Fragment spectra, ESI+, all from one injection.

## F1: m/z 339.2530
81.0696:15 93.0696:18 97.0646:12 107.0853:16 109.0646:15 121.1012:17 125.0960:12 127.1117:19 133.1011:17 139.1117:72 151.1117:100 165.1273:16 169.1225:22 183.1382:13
Composition C20H35O4+; not identified further. Retention 459 s.
Assigned peaks: 183.1382 C11H19O2+; 169.1225 C10H17O2+; 165.1273 C11H17O+; 151.1117 C10H15O+; 139.1117 C9H15O+; 133.1011 C10H13+; 127.1117 C8H15O+; 125.0960 C8H13O+; 121.1012 C9H13+; 109.0646 C7H9O+; 107.0853 C8H11+; 97.0646 C6H9O+; 93.0696 C7H9+; 81.0696 C6H9+

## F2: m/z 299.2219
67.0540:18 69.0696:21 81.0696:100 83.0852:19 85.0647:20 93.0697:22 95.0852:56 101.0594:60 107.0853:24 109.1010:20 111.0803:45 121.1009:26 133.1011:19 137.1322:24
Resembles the [M+H-H2O]+ spectrum of FA 17:2;O (m/z 265.2162); the precursor differs by +H2O2. Ion formula C17H31O4+. The scaffold is a hypothesis. Retention 465 s.
Assigned peaks: 137.1322 C10H17+; 133.1011 C10H13+; 121.1009 C9H13+; 109.1010 C8H13+; 107.0853 C8H11+; 101.0594 C5H9O2+; 95.0852 C7H11+; 93.0697 C7H9+; 85.0647 C5H9O+; 83.0852 C6H11+; 81.0696 C6H9+; 69.0696 C5H9+; 67.0540 C5H7+

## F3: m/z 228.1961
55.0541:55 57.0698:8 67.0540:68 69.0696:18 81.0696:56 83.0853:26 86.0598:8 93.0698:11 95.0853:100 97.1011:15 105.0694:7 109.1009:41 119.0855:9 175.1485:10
Composition C13H26NO2+; not identified further. Retention 473 s.
Assigned peaks: 175.1485 C13H19+ loss of 2 H2O + NH3; 119.0855 C9H11+; 109.1009 C8H13+; 105.0694 C8H9+; 97.1011 C7H13+; 95.0853 C7H11+; 93.0698 C7H9+; 86.0598 C4H8NO+; 83.0853 C6H11+; 81.0696 C6H9+; 69.0696 C5H9+; 67.0540 C5H7+; 57.0698 C4H9+; 55.0541 C4H7+

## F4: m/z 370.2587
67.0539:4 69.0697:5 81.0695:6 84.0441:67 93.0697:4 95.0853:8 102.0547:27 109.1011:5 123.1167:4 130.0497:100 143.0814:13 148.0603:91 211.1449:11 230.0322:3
Likely formula C20H35NO5 ([M+H]+, ion C20H36NO5+). Class: Carboxylic acids and derivatives. Retention 474 s.
Assigned peaks: 148.0603 C5H10NO4+; 130.0497 C5H8NO3+; 109.1011 C8H13+; 102.0547 C4H8NO2+; 95.0853 C7H11+; 84.0441 C4H6NO+; 81.0695 C6H9+; 69.0697 C5H9+; 67.0539 C5H7+

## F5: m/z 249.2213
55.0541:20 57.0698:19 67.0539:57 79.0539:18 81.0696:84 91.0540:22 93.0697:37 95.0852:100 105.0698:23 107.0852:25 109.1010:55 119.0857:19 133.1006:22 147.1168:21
Composition C17H29O+; not identified further. Retention 475 s.
Assigned peaks: 147.1168 C11H15+; 133.1006 C10H13+; 119.0857 C9H11+; 109.1010 C8H13+; 107.0852 C8H11+; 105.0698 C8H9+; 95.0852 C7H11+; 93.0697 C7H9+; 91.0540 C7H7+; 81.0696 C6H9+; 79.0539 C6H7+; 67.0539 C5H7+; 57.0698 C4H9+; 55.0541 C4H7+

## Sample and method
Species: Amycolatopsis japonicum
Instrument: Orbitrap ID-X
Preparation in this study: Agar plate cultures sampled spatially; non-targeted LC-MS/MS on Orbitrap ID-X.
Setting: agar plate
Title: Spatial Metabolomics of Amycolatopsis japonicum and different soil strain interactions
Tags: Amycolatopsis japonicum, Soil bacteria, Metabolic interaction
